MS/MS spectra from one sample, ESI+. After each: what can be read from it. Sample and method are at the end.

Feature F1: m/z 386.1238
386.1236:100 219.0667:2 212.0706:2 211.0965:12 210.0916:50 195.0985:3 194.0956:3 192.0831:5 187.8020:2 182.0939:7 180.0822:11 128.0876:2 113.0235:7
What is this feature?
Ion formula C20H20NO7+; adduct and structure open. Confidence 0.99. RT = 98 s.
Peaks:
- 113.0235 = C5H5O3+
- 182.0939 = C10H14O3+•
- 194.0956 = C14H12N+
- 210.0916 = C14H12NO+
- 212.0706 = C13H10NO2+
- 386.1236 = precursor

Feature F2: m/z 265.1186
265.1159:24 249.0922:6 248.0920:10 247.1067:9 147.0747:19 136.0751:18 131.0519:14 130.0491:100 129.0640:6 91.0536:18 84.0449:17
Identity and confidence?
[M+H]+ of Phenylacetylglutamine (C13H16N2O4); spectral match. NC(=O)CCC(NC(=O)Cc1ccccc1)C(=O)O. RT = 109 s.
Peaks:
- 84.0449 = C4H6NO+
- 91.0536 = C7H7+ benzyl/tropylium
- 130.0491 = C5H8NO3+
- 136.0751 = C8H10NO+
- 247.1067 = C13H15N2O3+ (loss of H2O)
- 248.0920 = C13H14NO4+ (loss of NH3)
- 265.1159 = precursor

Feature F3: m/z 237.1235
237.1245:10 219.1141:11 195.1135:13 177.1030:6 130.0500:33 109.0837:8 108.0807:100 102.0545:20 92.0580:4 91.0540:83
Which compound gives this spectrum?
Ion formula C12H17N2O3+; adduct and structure open. Likely class: Carboxylic acids and derivatives. Confidence 1.00. RT = 112 s.
Peaks:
- 91.0540 = C7H7+
- 102.0545 = C4H8NO2+
- 108.0807 = C7H10N+
- 130.0500 = C5H8NO3+
- 237.1245 = precursor

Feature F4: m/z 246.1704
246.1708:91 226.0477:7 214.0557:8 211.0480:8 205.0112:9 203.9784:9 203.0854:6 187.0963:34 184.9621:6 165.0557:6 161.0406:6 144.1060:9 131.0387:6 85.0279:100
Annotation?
Ion formula C12H24NO4+; adduct and structure open. Confidence 0.98. RT = 106 s.
Peaks:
- 85.0279 = C4H5O2+
- 187.0963 = C9H15O4+ (loss of C3H9N)
- 246.1708 = precursor

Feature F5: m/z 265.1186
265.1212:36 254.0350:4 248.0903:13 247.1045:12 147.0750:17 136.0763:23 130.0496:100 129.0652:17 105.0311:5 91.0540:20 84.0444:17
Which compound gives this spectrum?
Best structure, with high confidence: Phenylacetylglutamine, NC(=O)CCC(NC(=O)Cc1ccccc1)C(=O)O (C13H16N2O4, [M+H]+). Likely class: Carboxylic acids and derivatives. Confidence 0.92. RT = 108 s.
Possible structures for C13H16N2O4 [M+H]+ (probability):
- Phenylacetylglutamine, NC(=O)CCC(NC(=O)Cc1ccccc1)C(=O)O (92%)
- none of these (8%)
Peaks:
- 84.0444 = C4H6NO+
- 91.0540 = C7H7+ benzyl/tropylium
- 129.0652 = C5H9N2O2+
- 130.0496 = C5H8NO3+
- 136.0763 = C8H10NO+
- 248.0903 = C13H14NO4+ (loss of NH3)

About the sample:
Species: Homo sapiens
Acquired on: maXis 4G
Preparation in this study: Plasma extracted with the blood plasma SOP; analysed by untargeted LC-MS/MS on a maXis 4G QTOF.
Clinical group: liver cirrhosis
Material: blood plasma
Study: Nobel twin study blood plasma
